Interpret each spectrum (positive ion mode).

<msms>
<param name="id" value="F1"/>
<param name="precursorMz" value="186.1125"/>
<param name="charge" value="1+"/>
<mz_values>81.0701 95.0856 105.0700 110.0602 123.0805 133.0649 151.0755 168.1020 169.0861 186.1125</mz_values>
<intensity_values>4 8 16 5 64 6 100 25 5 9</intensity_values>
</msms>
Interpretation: Ion formula C9H16NO3+; adduct and structure open. Confidence 1.00. RT 165 s.
Peak formulas, by exact mass: 81.0701: C6H9+; 95.0856: C7H11+ (C2H5NO3 lost); 105.0700: C8H9+ (CH7NO3 lost); 110.0602: C6H8NO+ (C3H8O2 lost); 123.0805: C8H11O+ (CH5NO2 lost); 133.0649: C9H9O+ (2 H2O + NH3 lost); 151.0755: C9H11O2+ (H2O + NH3 lost); 168.1020: C9H14NO2+ (H2O lost); 169.0861: C9H13O3+ (NH3 lost); 186.1125: C9H16NO3+ (precursor)

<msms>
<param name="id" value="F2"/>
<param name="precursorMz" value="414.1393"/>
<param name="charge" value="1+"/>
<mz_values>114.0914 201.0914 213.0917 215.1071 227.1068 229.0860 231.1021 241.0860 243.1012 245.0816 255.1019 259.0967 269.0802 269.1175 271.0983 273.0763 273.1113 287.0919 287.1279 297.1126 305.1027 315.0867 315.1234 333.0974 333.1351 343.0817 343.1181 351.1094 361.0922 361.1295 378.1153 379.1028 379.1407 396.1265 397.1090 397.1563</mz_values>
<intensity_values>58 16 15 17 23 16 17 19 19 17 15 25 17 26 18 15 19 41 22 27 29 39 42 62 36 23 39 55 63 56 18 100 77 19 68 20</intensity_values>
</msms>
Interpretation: Ion formula C18H24NO10+; adduct and structure open. Confidence 0.96. RT 166 s.
Peak formulas, by exact mass: 201.0914: C13H13O2+; 213.0917: C14H13O2+; 215.1071: C14H15O2+; 227.1068: C15H15O2+; 229.0860: C14H13O3+; 231.1021: C14H15O3+; 241.0860: C15H13O3+; 243.1012: C15H15O3+; 245.0816: C14H13O4+; 255.1019: C16H15O3+; 259.0967: C15H15O4+; 269.0802: C16H13O4+; 269.1175: C17H17O3+; 273.0763: C15H13O5+; 287.0919: C16H15O5+; 287.1279: C17H19O4+; 305.1027: C16H17O6+; 315.0867: C17H15O6+ (CH9NO4 lost); 333.0974: C17H17O7+ (CH7NO3 lost); 343.0817: C18H15O7+ (H9NO3 lost); 361.0922: C18H17O8+ (2 H2O + NH3 lost); 379.1028: C18H19O9+ (H2O + NH3 lost)

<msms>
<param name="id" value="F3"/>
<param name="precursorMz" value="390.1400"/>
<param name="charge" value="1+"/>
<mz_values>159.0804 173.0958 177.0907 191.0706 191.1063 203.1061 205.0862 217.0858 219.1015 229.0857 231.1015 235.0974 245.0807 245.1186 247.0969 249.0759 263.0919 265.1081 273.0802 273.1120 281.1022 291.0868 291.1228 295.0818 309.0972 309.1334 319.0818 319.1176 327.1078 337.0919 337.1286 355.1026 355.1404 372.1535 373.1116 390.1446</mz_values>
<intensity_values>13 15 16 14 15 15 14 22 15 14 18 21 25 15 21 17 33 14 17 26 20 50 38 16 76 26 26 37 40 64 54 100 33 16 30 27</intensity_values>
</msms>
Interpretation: Likely formula C16H20O10 ([M+NH4]+, ion C16H24NO10+). Confidence 0.98. RT 168 s.
Peak formulas, by exact mass: 159.0804: C11H11O+; 173.0958: C12H13O+; 177.0907: C11H13O2+; 191.0706: C11H11O3+; 191.1063: C12H15O2+; 203.1061: C13H15O2+; 205.0862: C12H13O3+; 217.0858: C13H13O3+; 219.1015: C13H15O3+; 229.0857: C14H13O3+; 231.1015: C14H15O3+; 235.0974: C13H15O4+; 245.0807: C14H13O4+; 247.0969: C14H15O4+; 249.0759: C13H13O5+; 263.0919: C14H15O5+; 265.1081: C14H17O5+; 281.1022: C14H17O6+; 291.0868: C15H15O6+ (CH9NO4 lost); 295.0818: C14H15O7+ (C2H9NO3 lost); 309.0972: C15H17O7+ (CH7NO3 lost); 319.0818: C16H15O7+ (H9NO3 lost); 327.1078: C15H19O8+ (CH5NO2 lost); 337.0919: C16H17O8+ (2 H2O + NH3 lost); 355.1026: C16H19O9+ (H2O + NH3 lost)

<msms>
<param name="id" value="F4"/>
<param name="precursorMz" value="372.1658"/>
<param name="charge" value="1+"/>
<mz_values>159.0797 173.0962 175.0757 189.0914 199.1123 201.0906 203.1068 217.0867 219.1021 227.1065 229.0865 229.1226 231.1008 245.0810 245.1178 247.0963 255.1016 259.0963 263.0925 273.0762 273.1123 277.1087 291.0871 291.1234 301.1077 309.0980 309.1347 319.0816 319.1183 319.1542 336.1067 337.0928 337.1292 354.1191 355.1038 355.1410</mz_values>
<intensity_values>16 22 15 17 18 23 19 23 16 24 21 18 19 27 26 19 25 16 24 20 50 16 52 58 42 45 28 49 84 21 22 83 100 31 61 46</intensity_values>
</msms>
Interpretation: Likely formula C17H22O8 ([M+NH4]+, ion C17H26NO8+). Confidence 0.97. RT 171 s.
Peak formulas, by exact mass: 159.0797: C11H11O+; 173.0962: C12H13O+; 175.0757: C11H11O2+; 189.0914: C12H13O2+; 199.1123: C14H15O+; 201.0906: C13H13O2+; 203.1068: C13H15O2+; 219.1021: C13H15O3+; 227.1065: C15H15O2+; 229.0865: C14H13O3+; 229.1226: C15H17O2+; 231.1008: C14H15O3+; 245.0810: C14H13O4+; 245.1178: C15H17O3+; 247.0963: C14H15O4+; 255.1016: C16H15O3+; 259.0963: C15H15O4+; 263.0925: C14H15O5+; 273.0762: C15H13O5+ (C2H13NO3 lost); 273.1123: C16H17O4+ (CH9NO4 lost); 291.0871: C15H15O6+ (C2H11NO2 lost); 291.1234: C16H19O5+ (CH7NO3 lost); 301.1077: C17H17O5+ (H9NO3 lost); 309.0980: C15H17O7+ (C2H9NO lost); 319.1183: C17H19O6+ (2 H2O + NH3 lost); 337.1292: C17H21O7+ (H2O + NH3 lost)

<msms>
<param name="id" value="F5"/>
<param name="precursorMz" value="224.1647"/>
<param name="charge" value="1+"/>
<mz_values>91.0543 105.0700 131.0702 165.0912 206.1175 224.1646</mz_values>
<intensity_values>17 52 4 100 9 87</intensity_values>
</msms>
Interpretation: Ion formula C13H22NO2+; adduct and structure open. Confidence 1.00. RT 171 s.
Peak formulas, by exact mass: 91.0543: C7H7+; 105.0700: C8H9+; 165.0912: C10H13O2+ (C3H9N lost); 224.1646: C13H22NO2+ (precursor)

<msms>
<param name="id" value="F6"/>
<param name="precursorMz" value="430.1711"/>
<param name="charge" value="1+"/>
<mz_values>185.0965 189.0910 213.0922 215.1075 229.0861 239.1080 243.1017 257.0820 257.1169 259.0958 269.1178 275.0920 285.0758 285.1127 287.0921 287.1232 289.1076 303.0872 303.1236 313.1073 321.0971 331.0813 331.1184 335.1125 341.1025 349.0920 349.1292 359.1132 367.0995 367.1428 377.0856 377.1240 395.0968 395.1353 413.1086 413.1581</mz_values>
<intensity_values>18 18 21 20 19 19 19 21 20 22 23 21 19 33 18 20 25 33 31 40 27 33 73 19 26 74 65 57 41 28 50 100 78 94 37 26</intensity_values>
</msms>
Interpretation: Likely formula C19H24O10 ([M+NH4]+, ion C19H28NO10+). Confidence 0.98. RT 172 s.
Peak formulas, by exact mass: 185.0965: C13H13O+; 189.0910: C12H13O2+; 213.0922: C14H13O2+; 215.1075: C14H15O2+; 229.0861: C14H13O3+; 257.1169: C16H17O3+; 269.1178: C17H17O3+; 285.0758: C16H13O5+; 285.1127: C17H17O4+; 287.0921: C16H15O5+; 289.1076: C16H17O5+; 303.0872: C16H15O6+; 303.1236: C17H19O5+; 313.1073: C18H17O5+; 321.0971: C16H17O7+; 331.0813: C17H15O7+ (C2H13NO3 lost); 331.1184: C18H19O6+ (CH9NO4 lost); 335.1125: C17H19O7+ (C2H9NO3 lost); 341.1025: C19H17O6+ (H11NO4 lost); 349.0920: C17H17O8+ (C2H11NO2 lost); 349.1292: C18H21O7+ (CH7NO3 lost); 359.1132: C19H19O7+ (H9NO3 lost); 377.1240: C19H21O8+ (2 H2O + NH3 lost)

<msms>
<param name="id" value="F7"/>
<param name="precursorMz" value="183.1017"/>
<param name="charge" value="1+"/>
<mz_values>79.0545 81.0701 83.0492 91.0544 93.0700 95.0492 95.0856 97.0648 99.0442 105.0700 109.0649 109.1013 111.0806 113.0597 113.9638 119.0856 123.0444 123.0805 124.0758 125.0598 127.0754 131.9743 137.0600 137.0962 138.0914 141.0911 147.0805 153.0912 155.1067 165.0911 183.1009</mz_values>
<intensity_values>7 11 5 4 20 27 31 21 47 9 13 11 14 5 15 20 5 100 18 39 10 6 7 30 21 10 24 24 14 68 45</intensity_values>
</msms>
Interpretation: Ion formula C10H15O3+; adduct and structure open. Confidence 1.00. RT 173 s.
Peak formulas, by exact mass: 79.0545: C6H7+; 81.0701: C6H9+; 83.0492: C5H7O+; 91.0544: C7H7+ (C3H8O3 lost); 93.0700: C7H9+ (C3H6O3 lost); 95.0492: C6H7O+ (C4H8O2 lost); 95.0856: C7H11+ (C3H4O3 lost); 97.0648: C6H9O+ (C4H6O2 lost); 99.0442: C5H7O2+ (C5H8O lost); 105.0700: C8H9+ (C2H6O3 lost); 109.0649: C7H9O+ (C3H6O2 lost); 109.1013: C8H13+ (C2H2O3 lost); 111.0806: C7H11O+ (C3H4O2 lost); 113.0597: C6H9O2+ (C4H6O lost); 119.0856: C9H11+ (CH2O2 + H2O lost); 123.0444: C7H7O2+ (C3H8O lost); 123.0805: C8H11O+ (C2H4O2 lost); 125.0598: C7H9O2+ (C3H6O lost); 127.0754: C7H11O2+ (C3H4O lost); 137.0600: C8H9O2+ (C2H6O lost); 137.0962: C9H13O+ (CH2O2 lost); 141.0911: C8H13O2+ (C2H2O lost); 147.0805: C10H11O+ (2 H2O lost); 153.0912: C9H13O2+ (CH2O lost); 155.1067: C9H15O2+ (CO lost); 165.0911: C10H13O2+ (H2O lost); 183.1009: C10H15O3+ (precursor)

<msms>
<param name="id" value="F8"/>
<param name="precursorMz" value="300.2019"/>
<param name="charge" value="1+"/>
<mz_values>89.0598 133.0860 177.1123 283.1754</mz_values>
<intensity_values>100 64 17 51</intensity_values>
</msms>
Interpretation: C12H26O7, seen as [M+NH4]+; assigned to Hexaethylene glycol, OCCOCCOCCOCCOCCOCCO. Confidence 0.95. RT 173 s.
Candidates for C12H26O7 [M+NH4]+, with the chance of each: 0.95 Hexaethylene glycol, OCCOCCOCCOCCOCCOCCO; 0.05 something else
Peak formulas, by exact mass: 89.0598: C4H9O2+ (*CCOCCO); 133.0860: C6H13O3+ (*CCOCCOCCO); 283.1754: C12H27O7+ (NH3 lost)

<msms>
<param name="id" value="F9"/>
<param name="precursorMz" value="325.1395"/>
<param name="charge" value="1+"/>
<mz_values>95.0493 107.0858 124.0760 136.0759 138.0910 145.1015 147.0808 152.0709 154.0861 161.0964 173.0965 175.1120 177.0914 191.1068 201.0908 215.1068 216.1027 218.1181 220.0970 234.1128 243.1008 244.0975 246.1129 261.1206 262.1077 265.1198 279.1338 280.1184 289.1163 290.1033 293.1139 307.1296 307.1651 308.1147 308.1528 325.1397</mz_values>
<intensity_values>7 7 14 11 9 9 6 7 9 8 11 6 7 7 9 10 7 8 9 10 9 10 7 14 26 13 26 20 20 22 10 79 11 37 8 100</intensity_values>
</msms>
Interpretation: Ion formula C15H21N2O6+; adduct and structure open. Confidence 0.99. RT 174 s.
Peak formulas, by exact mass: 95.0493: C6H7O+; 107.0858: C8H11+; 124.0760: C7H10NO+; 136.0759: C8H10NO+; 138.0910: C8H12NO+; 145.1015: C11H13+; 147.0808: C10H11O+; 152.0709: C8H10NO2+; 154.0861: C8H12NO2+; 161.0964: C11H13O+; 173.0965: C12H13O+; 175.1120: C12H15O+; 177.0914: C11H13O2+; 191.1068: C12H15O2+; 201.0908: C13H13O2+; 215.1068: C14H15O2+; 216.1027: C13H14NO2+; 218.1181: C13H16NO2+; 220.0970: C12H14NO3+; 234.1128: C13H16NO3+ (C2H5NO3 lost); 244.0975: C14H14NO3+ (CH7NO3 lost); 246.1129: C14H16NO3+ (CH5NO3 lost); 262.1077: C14H16NO4+ (CH5NO2 lost); 279.1338: C14H19N2O4+ (CH2O2 lost); 280.1184: C14H18NO5+ (CH3NO lost); 290.1033: C15H16NO5+ (H2O + NH3 lost); 293.1139: C14H17N2O5+ (CH4O lost); 307.1296: C15H19N2O5+ (H2O lost); 325.1397: C15H21N2O6+ (precursor)

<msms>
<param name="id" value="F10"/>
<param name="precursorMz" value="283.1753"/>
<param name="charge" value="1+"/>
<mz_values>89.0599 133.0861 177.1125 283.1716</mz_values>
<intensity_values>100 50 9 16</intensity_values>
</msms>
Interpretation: C12H26O7, seen as [M+H]+. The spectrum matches Hexaethylene glycol, OCCOCCOCCOCCOCCOCCO (MSI level 2). Belongs to Organic oxygen compounds > Organooxygen compounds. Co-elutes with F8, which gives this ion as a fragment: possibly formed in the source. RT 175 s.
Peak formulas, by exact mass: 89.0599: C4H9O2+ (*CCOCCO); 133.0861: C6H13O3+ (*CCOCCOCCO); 177.1125: C8H17O4+ (*CCOCCOCCOCCO)

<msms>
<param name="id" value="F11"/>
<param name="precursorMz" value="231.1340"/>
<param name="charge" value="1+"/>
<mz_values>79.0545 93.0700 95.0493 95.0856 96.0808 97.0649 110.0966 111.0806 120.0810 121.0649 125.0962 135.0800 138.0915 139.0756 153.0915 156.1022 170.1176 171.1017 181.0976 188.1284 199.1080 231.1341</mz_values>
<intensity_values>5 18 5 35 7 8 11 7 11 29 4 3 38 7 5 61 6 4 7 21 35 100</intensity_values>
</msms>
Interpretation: Likely formula C10H18N2O4 ([M+H]+, ion C10H19N2O4+). Confidence 0.86. RT 175 s.
Peak formulas, by exact mass: 79.0545: C6H7+; 93.0700: C7H9+; 95.0493: C6H7O+; 95.0856: C7H11+; 96.0808: C6H10N+; 97.0649: C6H9O+; 110.0966: C7H12N+; 111.0806: C7H11O+; 120.0810: C8H10N+; 121.0649: C8H9O+; 125.0962: C8H13O+; 135.0800: C9H11O+ (CH8N2O3 lost); 138.0915: C8H12NO+ (C2H7NO3 lost); 139.0756: C8H11O2+ (C2H8N2O2 lost); 153.0915: C9H13O2+ (CH6N2O2 lost); 156.1022: C8H14NO2+ (C2H5NO2 lost); 170.1176: C9H16NO2+ (CH3NO2 lost); 171.1017: C9H15O3+ (CH4N2O lost); 181.0976: C9H13N2O2+ (CH6O2 lost); 188.1284: C9H18NO3+ (HNCO lost); 199.1080: C9H15N2O3+ (CH4O lost); 231.1341: C10H19N2O4+ (precursor)

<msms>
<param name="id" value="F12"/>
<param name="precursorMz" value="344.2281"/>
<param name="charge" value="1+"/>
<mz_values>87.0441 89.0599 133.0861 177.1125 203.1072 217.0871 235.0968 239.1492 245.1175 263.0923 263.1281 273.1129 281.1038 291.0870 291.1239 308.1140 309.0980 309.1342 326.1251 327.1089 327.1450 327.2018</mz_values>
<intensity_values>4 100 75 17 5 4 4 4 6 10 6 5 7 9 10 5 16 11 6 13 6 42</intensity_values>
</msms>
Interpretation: [M+NH4]+ of C14H30O8: heptaethylene glycol, OCCOCCOCCOCCOCCOCCOCCO, or an isomer much like it. Confidence 0.90. RT 178 s.
Candidates for C14H30O8 [M+NH4]+, with the chance of each: 0.15 heptaethylene glycol, OCCOCCOCCOCCOCCOCCOCCO; 0.85 something else
Peak formulas, by exact mass: 87.0441: C4H7O2+; 89.0599: C4H9O2+; 133.0861: C6H13O3+; 177.1125: C8H17O4+; 239.1492: C10H23O6+; 327.2018: C14H31O8+ (NH3 lost)

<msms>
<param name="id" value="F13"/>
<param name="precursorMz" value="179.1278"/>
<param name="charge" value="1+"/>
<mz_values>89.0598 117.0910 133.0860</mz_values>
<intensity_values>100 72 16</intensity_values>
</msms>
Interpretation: Ion formula C8H19O4+; adduct and structure open. Class: Organooxygen compounds. Confidence 1.00. RT 180 s.
Peak formulas, by exact mass: 89.0598: C4H9O2+ (C4H10O2 lost); 117.0910: C6H13O2+ (C2H6O2 lost); 133.0860: C6H13O3+ (C2H6O lost)

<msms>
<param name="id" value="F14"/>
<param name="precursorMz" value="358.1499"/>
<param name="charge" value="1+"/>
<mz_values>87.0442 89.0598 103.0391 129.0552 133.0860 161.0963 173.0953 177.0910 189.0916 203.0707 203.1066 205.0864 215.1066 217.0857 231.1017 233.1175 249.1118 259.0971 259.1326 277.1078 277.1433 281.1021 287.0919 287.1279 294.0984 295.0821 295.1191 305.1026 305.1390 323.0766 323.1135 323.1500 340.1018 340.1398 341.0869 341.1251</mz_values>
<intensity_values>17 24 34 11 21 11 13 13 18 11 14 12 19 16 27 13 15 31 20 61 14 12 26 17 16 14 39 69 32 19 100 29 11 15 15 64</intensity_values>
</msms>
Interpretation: Likely formula C16H20O8 ([M+NH4]+, ion C16H24NO8+). Confidence 0.98. RT 180 s.
Peak formulas, by exact mass: 87.0442: C4H7O2+; 89.0598: C4H9O2+; 103.0391: C4H7O3+; 129.0552: C6H9O3+; 133.0860: C6H13O3+; 161.0963: C11H13O+; 173.0953: C12H13O+; 177.0910: C11H13O2+; 189.0916: C12H13O2+; 203.1066: C13H15O2+; 205.0864: C12H13O3+; 215.1066: C14H15O2+; 217.0857: C13H13O3+; 231.1017: C14H15O3+; 233.1175: C14H17O3+; 249.1118: C14H17O4+; 259.0971: C15H15O4+ (CH9NO4 lost); 277.1078: C15H17O5+ (CH7NO3 lost); 281.1021: C14H17O6+ (C2H7NO2 lost); 287.0919: C16H15O5+ (H9NO3 lost); 294.0984: C14H16NO6+ (C2H8O2 lost); 295.0821: C14H15O7+ (C2H9NO lost); 305.1026: C16H17O6+ (2 H2O + NH3 lost); 323.1135: C16H19O7+ (H2O + NH3 lost); 340.1398: C16H22NO7+ (H2O lost)

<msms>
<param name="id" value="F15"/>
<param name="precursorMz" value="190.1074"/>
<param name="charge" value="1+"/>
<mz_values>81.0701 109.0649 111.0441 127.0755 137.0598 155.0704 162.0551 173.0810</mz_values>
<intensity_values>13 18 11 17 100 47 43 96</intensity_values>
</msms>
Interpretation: Ion formula C8H16NO4+; adduct and structure open. Confidence 1.00. RT 182 s.
Peak formulas, by exact mass: 81.0701: C6H9+; 109.0649: C7H9O+ (CH7NO3 lost); 111.0441: C6H7O2+ (C2H9NO2 lost); 127.0755: C7H11O2+ (CH5NO2 lost); 137.0598: C8H9O2+ (2 H2O + NH3 lost); 155.0704: C8H11O3+ (H2O + NH3 lost); 173.0810: C8H13O4+ (NH3 lost)

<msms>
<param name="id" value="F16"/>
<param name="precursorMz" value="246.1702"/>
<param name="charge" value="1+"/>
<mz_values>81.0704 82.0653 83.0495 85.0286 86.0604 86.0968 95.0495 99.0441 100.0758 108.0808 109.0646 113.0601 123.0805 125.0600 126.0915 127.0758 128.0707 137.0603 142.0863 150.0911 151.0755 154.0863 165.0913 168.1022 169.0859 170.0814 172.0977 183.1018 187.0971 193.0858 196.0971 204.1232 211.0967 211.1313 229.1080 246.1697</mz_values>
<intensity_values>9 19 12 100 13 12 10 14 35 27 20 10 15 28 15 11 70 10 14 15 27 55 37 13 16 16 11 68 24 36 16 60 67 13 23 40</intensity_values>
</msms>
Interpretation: Ion formula C12H24NO4+; adduct and structure open. Confidence 0.97. RT 187 s.
Peak formulas, by exact mass: 81.0704: C6H9+; 83.0495: C5H7O+; 85.0286: C4H5O2+; 95.0495: C6H7O+; 99.0441: C5H7O2+; 109.0646: C7H9O+; 113.0601: C6H9O2+; 123.0805: C8H11O+; 125.0600: C7H9O2+; 127.0758: C7H11O2+; 150.0911: C9H12NO+ (C3H12O3 lost); 151.0755: C9H11O2+ (C3H13NO2 lost); 165.0913: C10H13O2+ (C2H11NO2 lost); 168.1022: C9H14NO2+ (C3H10O2 lost); 169.0859: C9H13O3+ (C3H11NO lost); 172.0977: C8H14NO3+ (C4H10O lost); 183.1018: C10H15O3+ (C2H9NO lost); 187.0971: C9H15O4+ (C3H9N lost); 204.1232: C9H18NO4+ (C3H6 lost); 246.1697: C12H24NO4+ (precursor)

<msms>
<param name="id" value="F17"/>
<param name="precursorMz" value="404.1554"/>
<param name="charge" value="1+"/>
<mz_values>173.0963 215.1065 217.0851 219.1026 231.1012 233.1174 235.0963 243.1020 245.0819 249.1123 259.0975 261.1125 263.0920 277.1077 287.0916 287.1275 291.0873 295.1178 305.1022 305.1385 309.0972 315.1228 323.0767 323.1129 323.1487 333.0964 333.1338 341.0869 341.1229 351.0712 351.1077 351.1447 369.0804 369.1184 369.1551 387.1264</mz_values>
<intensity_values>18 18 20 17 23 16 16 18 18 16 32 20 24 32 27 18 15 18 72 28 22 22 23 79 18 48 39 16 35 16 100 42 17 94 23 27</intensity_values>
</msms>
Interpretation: Likely formula C17H22O10 ([M+NH4]+, ion C17H26NO10+). Confidence 0.99. RT 187 s.
Peak formulas, by exact mass: 173.0963: C12H13O+; 215.1065: C14H15O2+; 219.1026: C13H15O3+; 231.1012: C14H15O3+; 233.1174: C14H17O3+; 235.0963: C13H15O4+; 243.1020: C15H15O3+; 245.0819: C14H13O4+; 249.1123: C14H17O4+; 259.0975: C15H15O4+; 261.1125: C15H17O4+; 263.0920: C14H15O5+; 277.1077: C15H17O5+; 287.0916: C16H15O5+; 291.0873: C15H15O6+; 295.1178: C15H19O6+; 305.1022: C16H17O6+ (CH9NO4 lost); 309.0972: C15H17O7+ (C2H9NO3 lost); 323.0767: C15H15O8+ (C2H11NO2 lost); 323.1129: C16H19O7+ (CH7NO3 lost); 333.0964: C17H17O7+ (H9NO3 lost); 341.0869: C15H17O9+ (C2H9NO lost); 341.1229: C16H21O8+ (CH5NO2 lost); 351.1077: C17H19O8+ (2 H2O + NH3 lost); 369.1184: C17H21O9+ (H2O + NH3 lost)

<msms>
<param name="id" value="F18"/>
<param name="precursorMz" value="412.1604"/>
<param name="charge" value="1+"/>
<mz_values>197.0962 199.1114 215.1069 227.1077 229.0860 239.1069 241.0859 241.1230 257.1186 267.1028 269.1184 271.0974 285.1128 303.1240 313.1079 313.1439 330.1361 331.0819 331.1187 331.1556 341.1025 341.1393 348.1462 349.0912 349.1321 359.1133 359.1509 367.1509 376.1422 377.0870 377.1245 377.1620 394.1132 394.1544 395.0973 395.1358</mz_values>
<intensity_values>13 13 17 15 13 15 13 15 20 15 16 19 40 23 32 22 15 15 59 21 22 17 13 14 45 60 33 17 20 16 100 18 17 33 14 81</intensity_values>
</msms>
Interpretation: Likely formula C19H22O9 ([M+NH4]+, ion C19H26NO9+). Confidence 0.95. RT 188 s.
Peak formulas, by exact mass: 197.0962: C14H13O+; 199.1114: C14H15O+; 215.1069: C14H15O2+; 227.1077: C15H15O2+; 229.0860: C14H13O3+; 239.1069: C16H15O2+; 241.1230: C16H17O2+; 269.1184: C17H17O3+; 271.0974: C16H15O4+; 285.1128: C17H17O4+; 303.1240: C17H19O5+; 313.1079: C18H17O5+ (CH9NO4 lost); 331.0819: C17H15O7+ (C2H11NO2 lost); 331.1187: C18H19O6+ (CH7NO3 lost); 341.1025: C19H17O6+ (H9NO3 lost); 349.0912: C17H17O8+ (C2H9NO lost); 359.1133: C19H19O7+ (2 H2O + NH3 lost); 377.1245: C19H21O8+ (H2O + NH3 lost)

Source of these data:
Source given for the study: environmental samples
MS platform: Q Exactive
Study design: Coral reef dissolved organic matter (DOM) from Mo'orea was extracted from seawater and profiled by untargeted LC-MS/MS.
Method: Q Exactive LC-MS/MS, PPL extract
Setting: coral reef, Mo'orea
Material: seawater DOM (PPL extract)
Data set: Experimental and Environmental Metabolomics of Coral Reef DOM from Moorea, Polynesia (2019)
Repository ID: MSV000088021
